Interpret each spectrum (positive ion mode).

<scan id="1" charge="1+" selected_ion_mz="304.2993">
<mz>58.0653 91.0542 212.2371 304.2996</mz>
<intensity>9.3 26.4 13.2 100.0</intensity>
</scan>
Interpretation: [M]+ of C21H38N: Benzododecinium, CCCCCCCCCCCC[N+](C)(C)Cc1ccccc1, or an isomer much like it. Class: Benzene and substituted derivatives. Estimated probability 0.97.
Annotated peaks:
- 58.0653 C3H8N+
- 91.0542 C7H7+
- 212.2371 C14H30N+ (C7H8 lost)
- 304.2996 C21H38N+ precursor
Chance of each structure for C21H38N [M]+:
- Benzododecinium, CCCCCCCCCCCC[N+](C)(C)Cc1ccccc1 (97%)
- something else (3%)

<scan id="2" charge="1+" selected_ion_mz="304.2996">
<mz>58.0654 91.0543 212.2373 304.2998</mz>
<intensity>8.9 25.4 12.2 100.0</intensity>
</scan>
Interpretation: [M]+ of C21H38N: Benzododecinium, CCCCCCCCCCCC[N+](C)(C)Cc1ccccc1, or an isomer much like it. Class: Benzene and substituted derivatives. Estimated probability 0.97.
Annotated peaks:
- 58.0654 C3H8N+
- 91.0543 C7H7+
- 212.2373 C14H30N+ (C7H8 lost)
- 304.2998 C21H38N+ precursor
Chance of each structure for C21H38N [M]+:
- Benzododecinium, CCCCCCCCCCCC[N+](C)(C)Cc1ccccc1 (97%)
- something else (3%)

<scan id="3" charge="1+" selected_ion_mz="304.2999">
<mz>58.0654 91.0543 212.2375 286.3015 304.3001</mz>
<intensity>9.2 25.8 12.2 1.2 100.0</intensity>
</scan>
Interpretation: [M]+ of C21H38N: Benzododecinium, CCCCCCCCCCCC[N+](C)(C)Cc1ccccc1, or an isomer much like it. Class: Benzene and substituted derivatives. Estimated probability 0.97.
Annotated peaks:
- 58.0654 C3H8N+
- 91.0543 C7H7+
- 212.2375 C14H30N+ (C7H8 lost)
- 304.3001 C21H38N+ precursor
Chance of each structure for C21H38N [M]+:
- Benzododecinium, CCCCCCCCCCCC[N+](C)(C)Cc1ccccc1 (97%)
- something else (3%)

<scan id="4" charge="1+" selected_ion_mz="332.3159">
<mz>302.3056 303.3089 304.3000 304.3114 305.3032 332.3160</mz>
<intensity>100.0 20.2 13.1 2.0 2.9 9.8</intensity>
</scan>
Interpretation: Composition C19H42NO3+; not identified further. Estimated probability 0.96.
Annotated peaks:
- 302.3056 C18H40NO2+ (CH2O lost)
- 332.3160 C19H42NO3+ precursor

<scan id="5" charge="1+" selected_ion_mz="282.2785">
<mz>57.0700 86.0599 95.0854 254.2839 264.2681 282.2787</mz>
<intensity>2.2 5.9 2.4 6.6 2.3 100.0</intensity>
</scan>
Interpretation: Composition C18H36NO+; not identified further. Estimated probability 0.99.
Annotated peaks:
- 57.0700 C4H9+
- 86.0599 C4H8NO+
- 95.0854 C7H11+
- 254.2839 C17H36N+ (CO lost)
- 264.2681 C18H34N+ (H2O lost)
- 282.2787 C18H36NO+ precursor

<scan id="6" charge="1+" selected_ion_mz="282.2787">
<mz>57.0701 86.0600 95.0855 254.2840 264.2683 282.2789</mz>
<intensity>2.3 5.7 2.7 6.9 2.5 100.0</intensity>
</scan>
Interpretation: Composition C18H36NO+; not identified further. Estimated probability 0.99.
Annotated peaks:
- 57.0701 C4H9+
- 86.0600 C4H8NO+
- 95.0855 C7H11+
- 254.2840 C17H36N+ (CO lost)
- 264.2683 C18H34N+ (H2O lost)
- 282.2789 C18H36NO+ precursor

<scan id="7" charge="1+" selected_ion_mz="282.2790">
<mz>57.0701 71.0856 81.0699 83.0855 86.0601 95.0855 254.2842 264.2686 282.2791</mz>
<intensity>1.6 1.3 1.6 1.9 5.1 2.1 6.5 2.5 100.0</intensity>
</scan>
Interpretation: Composition C18H36NO+; not identified further. Estimated probability 1.00.
Annotated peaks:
- 57.0701 C4H9+
- 71.0856 C5H11+
- 81.0699 C6H9+
- 83.0855 C6H11+
- 86.0601 C4H8NO+
- 95.0855 C7H11+
- 254.2842 C17H36N+ (CO lost)
- 264.2686 C18H34N+ (H2O lost)
- 282.2791 C18H36NO+ precursor

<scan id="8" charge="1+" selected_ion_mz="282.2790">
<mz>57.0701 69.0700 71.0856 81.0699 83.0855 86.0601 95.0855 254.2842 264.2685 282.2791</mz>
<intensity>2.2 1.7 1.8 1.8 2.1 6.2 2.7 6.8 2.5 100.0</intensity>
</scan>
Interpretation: Composition C18H36NO+; not identified further. Estimated probability 1.00.
Annotated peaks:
- 57.0701 C4H9+
- 69.0700 C5H9+
- 71.0856 C5H11+
- 81.0699 C6H9+
- 83.0855 C6H11+
- 86.0601 C4H8NO+
- 95.0855 C7H11+
- 254.2842 C17H36N+ (CO lost)
- 264.2685 C18H34N+ (H2O lost)
- 282.2791 C18H36NO+ precursor

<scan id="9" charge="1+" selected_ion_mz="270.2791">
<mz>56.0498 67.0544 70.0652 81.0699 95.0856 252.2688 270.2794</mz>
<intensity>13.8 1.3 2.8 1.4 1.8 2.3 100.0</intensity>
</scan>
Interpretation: Composition C17H36NO+; not identified further. Estimated probability 0.99.
Annotated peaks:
- 56.0498 C3H6N+
- 67.0544 C5H7+
- 70.0652 C4H8N+
- 81.0699 C6H9+
- 95.0856 C7H11+
- 252.2688 C17H34N+ (H2O lost)
- 270.2794 C17H36NO+ precursor

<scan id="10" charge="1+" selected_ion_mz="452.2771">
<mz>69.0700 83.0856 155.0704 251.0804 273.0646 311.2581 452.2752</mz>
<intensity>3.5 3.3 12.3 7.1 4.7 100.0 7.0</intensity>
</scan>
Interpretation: Fragments are those of a lysophosphatidylethanolamine. Mass fits LPE 16:1, C21H42NO7P, as [M+H]+. The chain is known only by its carbons and double bonds.
Annotated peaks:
- 155.0704 C8H11O3+
- 311.2581 C19H35O3+
- 452.2752 C21H43NO7P+ precursor

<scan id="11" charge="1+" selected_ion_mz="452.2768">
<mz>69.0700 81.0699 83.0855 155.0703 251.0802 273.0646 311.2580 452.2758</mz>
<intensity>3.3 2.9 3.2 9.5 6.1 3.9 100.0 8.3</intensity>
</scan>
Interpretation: [M+H]+ of LPE 16:1, C21H42NO7P (rule-based lipid annotation). The chain is known only by its carbons and double bonds.
Annotated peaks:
- 155.0703 C8H11O3+
- 311.2580 C19H35O3+
- 452.2758 C21H43NO7P+ precursor

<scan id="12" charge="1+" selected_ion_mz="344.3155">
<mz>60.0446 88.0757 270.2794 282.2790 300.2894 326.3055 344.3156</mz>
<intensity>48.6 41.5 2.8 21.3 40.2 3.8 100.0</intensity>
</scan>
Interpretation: Composition C20H42NO3+; not identified further. Estimated probability 0.98.
Annotated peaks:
- 60.0446 C2H6NO+
- 88.0757 C4H10NO+
- 270.2794 C17H36NO+ (C3H6O2 lost)
- 282.2790 C18H36NO+ (C2H6O2 lost)
- 300.2894 C18H38NO2+ (C2H4O lost)
- 326.3055 C20H40NO2+ (H2O lost)
- 344.3156 C20H42NO3+ precursor
Chance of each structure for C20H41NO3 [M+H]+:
- 4-(hydroxymethyl)-2-methyl-6-tetradecyl-1,3-oxazinan-5-ol, CCCCCCCCCCCCCCC1OC(C)NC(CO)C1O (39%)
- something else (61%)

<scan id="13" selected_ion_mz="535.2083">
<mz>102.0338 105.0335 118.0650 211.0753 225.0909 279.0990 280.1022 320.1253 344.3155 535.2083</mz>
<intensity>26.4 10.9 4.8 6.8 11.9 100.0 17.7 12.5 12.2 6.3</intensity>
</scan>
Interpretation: No confident match or formula.

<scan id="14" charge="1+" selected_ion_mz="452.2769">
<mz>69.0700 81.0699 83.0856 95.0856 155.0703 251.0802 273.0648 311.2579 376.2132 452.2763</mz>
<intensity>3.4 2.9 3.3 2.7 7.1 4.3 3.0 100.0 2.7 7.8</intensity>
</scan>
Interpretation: lysophosphatidylethanolamine; LPE 16:1; C21H42NO7P; [M+H]+. Double-bond position and branching are not determined.
Annotated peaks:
- 155.0703 C8H11O3+
- 311.2579 C19H35O3+
- 452.2763 C21H43NO7P+ precursor

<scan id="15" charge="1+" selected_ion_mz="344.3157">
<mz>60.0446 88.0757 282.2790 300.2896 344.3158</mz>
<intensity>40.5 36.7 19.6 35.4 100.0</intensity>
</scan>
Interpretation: Composition C20H42NO3+; not identified further. Estimated probability 0.96.
Annotated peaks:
- 60.0446 C2H6NO+
- 88.0757 C4H10NO+
- 282.2790 C18H36NO+ (C2H6O2 lost)
- 300.2896 C18H38NO2+ (C2H4O lost)
- 344.3158 C20H42NO3+ precursor

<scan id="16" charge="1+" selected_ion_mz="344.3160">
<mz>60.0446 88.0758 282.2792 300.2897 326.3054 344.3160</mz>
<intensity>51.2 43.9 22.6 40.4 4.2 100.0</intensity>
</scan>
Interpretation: Composition C20H42NO3+; not identified further. Estimated probability 0.96.
Annotated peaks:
- 60.0446 C2H6NO+
- 88.0758 C4H10NO+
- 282.2792 C18H36NO+ (C2H6O2 lost)
- 300.2897 C18H38NO2+ (C2H4O lost)
- 326.3054 C20H40NO2+ (H2O lost)
- 344.3160 C20H42NO3+ precursor

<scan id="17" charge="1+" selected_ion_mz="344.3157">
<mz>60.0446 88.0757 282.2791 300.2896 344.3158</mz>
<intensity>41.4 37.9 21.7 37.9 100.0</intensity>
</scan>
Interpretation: Composition C20H42NO3+; not identified further. Estimated probability 0.96.
Annotated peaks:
- 60.0446 C2H6NO+
- 88.0757 C4H10NO+
- 282.2791 C18H36NO+ (C2H6O2 lost)
- 300.2896 C18H38NO2+ (C2H4O lost)
- 344.3158 C20H42NO3+ precursor

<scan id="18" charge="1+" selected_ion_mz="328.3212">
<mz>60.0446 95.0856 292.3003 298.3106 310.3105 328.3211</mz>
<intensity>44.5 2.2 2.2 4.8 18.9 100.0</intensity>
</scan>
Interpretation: Composition C20H42NO2+; not identified further. Estimated probability 1.00.
Annotated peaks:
- 60.0446 C2H6NO+
- 95.0856 C7H11+
- 292.3003 C20H38N+ (2 H2O lost)
- 298.3106 C19H40NO+ (CH2O lost)
- 310.3105 C20H40NO+ (H2O lost)
- 328.3211 C20H42NO2+ precursor

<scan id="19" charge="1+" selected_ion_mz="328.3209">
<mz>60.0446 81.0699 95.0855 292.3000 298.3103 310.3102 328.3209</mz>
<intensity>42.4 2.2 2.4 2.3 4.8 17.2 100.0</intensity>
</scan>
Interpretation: Composition C20H42NO2+; not identified further. Estimated probability 1.00.
Annotated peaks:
- 60.0446 C2H6NO+
- 81.0699 C6H9+
- 95.0855 C7H11+
- 292.3000 C20H38N+ (2 H2O lost)
- 298.3103 C19H40NO+ (CH2O lost)
- 310.3102 C20H40NO+ (H2O lost)
- 328.3209 C20H42NO2+ precursor

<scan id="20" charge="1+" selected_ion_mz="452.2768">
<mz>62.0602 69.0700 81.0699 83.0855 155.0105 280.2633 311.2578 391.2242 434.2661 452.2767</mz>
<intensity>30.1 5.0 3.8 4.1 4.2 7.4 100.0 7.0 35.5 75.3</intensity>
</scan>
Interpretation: LPE 16:1, C21H42NO7P, [M+H]+; lysophosphatidylethanolamine by its class-specific fragments. Double-bond position and branching are not determined.
Annotated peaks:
- 62.0602 C2H8NO+
- 69.0700 C5H9+
- 83.0855 C6H11+
- 155.0105 C3H8O5P+
- 280.2633 C18H34NO+
- 311.2578 C19H35O3+
- 391.2242 C19H36O6P+ (C2H7NO lost)
- 434.2661 C21H41NO6P+ (H2O lost)
- 452.2767 C21H43NO7P+ precursor

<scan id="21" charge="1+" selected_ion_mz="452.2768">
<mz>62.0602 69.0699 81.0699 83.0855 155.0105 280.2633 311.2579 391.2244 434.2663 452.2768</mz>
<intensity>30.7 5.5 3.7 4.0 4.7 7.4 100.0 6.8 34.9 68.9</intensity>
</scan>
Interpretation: [M+H]+ of LPE 16:1, C21H42NO7P (rule-based lipid annotation). Double-bond position and branching are not determined.
Annotated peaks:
- 62.0602 C2H8NO+
- 69.0699 C5H9+
- 155.0105 C3H8O5P+
- 280.2633 C18H34NO+
- 311.2579 C19H35O3+
- 391.2244 C19H36O6P+ (C2H7NO lost)
- 434.2663 C21H41NO6P+ (H2O lost)
- 452.2768 C21H43NO7P+ precursor

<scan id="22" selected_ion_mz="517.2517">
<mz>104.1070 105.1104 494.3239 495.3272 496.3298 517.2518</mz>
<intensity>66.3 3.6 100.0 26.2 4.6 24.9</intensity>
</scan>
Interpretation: No annotation.

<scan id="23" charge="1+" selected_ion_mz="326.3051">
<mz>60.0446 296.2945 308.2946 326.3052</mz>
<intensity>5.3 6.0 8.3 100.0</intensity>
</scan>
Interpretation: Composition C20H40NO2+; not identified further. Estimated probability 0.99.
Annotated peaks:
- 60.0446 C2H6NO+
- 296.2945 C19H38NO+ (CH2O lost)
- 308.2946 C20H38NO+ (H2O lost)
- 326.3052 C20H40NO2+ precursor
Chance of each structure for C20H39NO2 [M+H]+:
- 2-amino-1-hydroxyicos-11-en-3-one, CCCCCCCCC=CCCCCCCCC(=O)C(N)CO (18%)
- something else (82%)

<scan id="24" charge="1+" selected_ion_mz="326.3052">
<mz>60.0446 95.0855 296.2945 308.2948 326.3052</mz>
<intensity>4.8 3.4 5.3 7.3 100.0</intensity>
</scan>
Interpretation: Composition C20H40NO2+; not identified further. Estimated probability 0.99.
Annotated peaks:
- 60.0446 C2H6NO+
- 95.0855 C7H11+
- 296.2945 C19H38NO+ (CH2O lost)
- 308.2948 C20H38NO+ (H2O lost)
- 326.3052 C20H40NO2+ precursor
Chance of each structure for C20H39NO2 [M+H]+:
- 2-amino-1-hydroxyicos-11-en-3-one, CCCCCCCCC=CCCCCCCCC(=O)C(N)CO (18%)
- something else (82%)

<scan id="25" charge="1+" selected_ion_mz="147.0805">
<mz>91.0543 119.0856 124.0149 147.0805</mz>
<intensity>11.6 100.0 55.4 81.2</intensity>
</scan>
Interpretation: Composition C10H11O+; not identified further. Class: Benzene and substituted derivatives. Estimated probability 1.00.
Annotated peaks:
- 91.0543 C7H7+ (C3H4O lost)
- 119.0856 C9H11+ (CO lost)
- 147.0805 C10H11O+ precursor

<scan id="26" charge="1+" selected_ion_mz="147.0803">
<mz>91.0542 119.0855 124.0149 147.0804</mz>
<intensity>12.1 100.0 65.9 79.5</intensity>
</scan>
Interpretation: Composition C10H11O+; not identified further. Class: Benzene and substituted derivatives. Estimated probability 1.00.
Annotated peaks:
- 91.0542 C7H7+ (C3H4O lost)
- 119.0855 C9H11+ (CO lost)
- 147.0804 C10H11O+ precursor

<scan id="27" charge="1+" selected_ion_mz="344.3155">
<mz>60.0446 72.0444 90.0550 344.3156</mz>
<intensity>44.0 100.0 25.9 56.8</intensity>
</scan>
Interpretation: Composition C20H42NO3+; not identified further. Estimated probability 0.98.
Annotated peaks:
- 60.0446 C2H6NO+
- 72.0444 C3H6NO+
- 90.0550 C3H8NO2+
- 344.3156 C20H42NO3+ precursor

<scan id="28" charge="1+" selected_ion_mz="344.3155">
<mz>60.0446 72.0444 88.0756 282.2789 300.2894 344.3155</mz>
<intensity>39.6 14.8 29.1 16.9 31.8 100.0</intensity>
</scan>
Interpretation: Composition C20H42NO3+; not identified further. Estimated probability 0.96.
Annotated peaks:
- 60.0446 C2H6NO+
- 72.0444 C3H6NO+
- 88.0756 C4H10NO+
- 282.2789 C18H36NO+ (C2H6O2 lost)
- 300.2894 C18H38NO2+ (C2H4O lost)
- 344.3155 C20H42NO3+ precursor

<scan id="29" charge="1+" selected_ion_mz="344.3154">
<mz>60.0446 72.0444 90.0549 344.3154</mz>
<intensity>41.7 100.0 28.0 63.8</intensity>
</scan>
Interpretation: Composition C20H42NO3+; not identified further. Estimated probability 0.98.
Annotated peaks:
- 60.0446 C2H6NO+
- 72.0444 C3H6NO+
- 90.0549 C3H8NO2+
- 344.3154 C20H42NO3+ precursor

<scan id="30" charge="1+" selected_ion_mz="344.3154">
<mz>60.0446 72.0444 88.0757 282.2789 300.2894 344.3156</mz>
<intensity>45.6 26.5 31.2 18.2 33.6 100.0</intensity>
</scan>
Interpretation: Composition C20H42NO3+; not identified further. Estimated probability 0.96.
Annotated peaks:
- 60.0446 C2H6NO+
- 72.0444 C3H6NO+
- 88.0757 C4H10NO+
- 282.2789 C18H36NO+ (C2H6O2 lost)
- 300.2894 C18H38NO2+ (C2H4O lost)
- 344.3156 C20H42NO3+ precursor
Chance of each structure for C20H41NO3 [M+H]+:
- 4-(hydroxymethyl)-2-methyl-6-tetradecyl-1,3-oxazinan-5-ol, CCCCCCCCCCCCCCC1OC(C)NC(CO)C1O (11%)
- something else (89%)

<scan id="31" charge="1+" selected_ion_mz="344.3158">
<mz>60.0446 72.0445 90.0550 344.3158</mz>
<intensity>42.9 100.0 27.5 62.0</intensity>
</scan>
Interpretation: Composition C20H42NO3+; not identified further. Estimated probability 0.98.
Annotated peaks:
- 60.0446 C2H6NO+
- 72.0445 C3H6NO+
- 90.0550 C3H8NO2+
- 344.3158 C20H42NO3+ precursor

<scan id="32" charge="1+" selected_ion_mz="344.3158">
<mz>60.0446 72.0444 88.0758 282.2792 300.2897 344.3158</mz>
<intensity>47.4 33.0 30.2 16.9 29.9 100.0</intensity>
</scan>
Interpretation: Composition C20H42NO3+; not identified further. Estimated probability 0.96.
Annotated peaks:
- 60.0446 C2H6NO+
- 72.0444 C3H6NO+
- 88.0758 C4H10NO+
- 282.2792 C18H36NO+ (C2H6O2 lost)
- 300.2897 C18H38NO2+ (C2H4O lost)
- 344.3158 C20H42NO3+ precursor
Chance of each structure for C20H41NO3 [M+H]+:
- 4-(hydroxymethyl)-2-methyl-6-tetradecyl-1,3-oxazinan-5-ol, CCCCCCCCCCCCCCC1OC(C)NC(CO)C1O (11%)
- something else (89%)

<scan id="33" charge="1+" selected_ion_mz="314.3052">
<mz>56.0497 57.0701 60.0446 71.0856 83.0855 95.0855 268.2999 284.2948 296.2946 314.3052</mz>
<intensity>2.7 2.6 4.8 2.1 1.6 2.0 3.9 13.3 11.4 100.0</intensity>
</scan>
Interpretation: Composition C19H40NO2+; not identified further. Estimated probability 1.00.
Annotated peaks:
- 56.0497 C3H6N+
- 57.0701 C4H9+
- 60.0446 C2H6NO+
- 71.0856 C5H11+
- 83.0855 C6H11+
- 95.0855 C7H11+
- 268.2999 C18H38N+ (CH2O2 lost)
- 284.2948 C18H38NO+ (CH2O lost)
- 296.2946 C19H38NO+ (H2O lost)
- 314.3052 C19H40NO2+ precursor

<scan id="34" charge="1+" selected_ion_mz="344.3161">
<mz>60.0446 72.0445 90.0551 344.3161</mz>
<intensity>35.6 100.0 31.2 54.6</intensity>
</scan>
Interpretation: Composition C20H42NO3+; not identified further. Estimated probability 0.98.
Annotated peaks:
- 60.0446 C2H6NO+
- 72.0445 C3H6NO+
- 90.0551 C3H8NO2+
- 344.3161 C20H42NO3+ precursor

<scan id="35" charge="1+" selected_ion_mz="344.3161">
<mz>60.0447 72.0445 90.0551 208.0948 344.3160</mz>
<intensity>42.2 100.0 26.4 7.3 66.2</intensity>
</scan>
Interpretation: Composition C20H42NO3+; not identified further. Estimated probability 0.98.
Annotated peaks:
- 60.0447 C2H6NO+
- 72.0445 C3H6NO+
- 90.0551 C3H8NO2+
- 344.3160 C20H42NO3+ precursor

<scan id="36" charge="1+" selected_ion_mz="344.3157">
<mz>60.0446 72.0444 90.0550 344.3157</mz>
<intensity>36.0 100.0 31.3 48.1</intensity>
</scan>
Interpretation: Composition C20H42NO3+; not identified further. Estimated probability 0.98.
Annotated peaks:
- 60.0446 C2H6NO+
- 72.0444 C3H6NO+
- 90.0550 C3H8NO2+
- 344.3157 C20H42NO3+ precursor

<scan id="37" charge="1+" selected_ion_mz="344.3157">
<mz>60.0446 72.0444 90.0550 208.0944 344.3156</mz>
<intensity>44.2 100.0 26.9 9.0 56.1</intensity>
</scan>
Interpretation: Composition C20H42NO3+; not identified further. Estimated probability 0.98.
Annotated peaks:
- 60.0446 C2H6NO+
- 72.0444 C3H6NO+
- 90.0550 C3H8NO2+
- 344.3156 C20H42NO3+ precursor

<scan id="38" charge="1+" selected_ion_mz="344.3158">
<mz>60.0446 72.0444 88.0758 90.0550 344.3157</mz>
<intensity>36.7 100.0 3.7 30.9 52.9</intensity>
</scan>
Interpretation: Composition C20H42NO3+; not identified further. Estimated probability 0.98.
Annotated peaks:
- 60.0446 C2H6NO+
- 72.0444 C3H6NO+
- 90.0550 C3H8NO2+
- 344.3157 C20H42NO3+ precursor
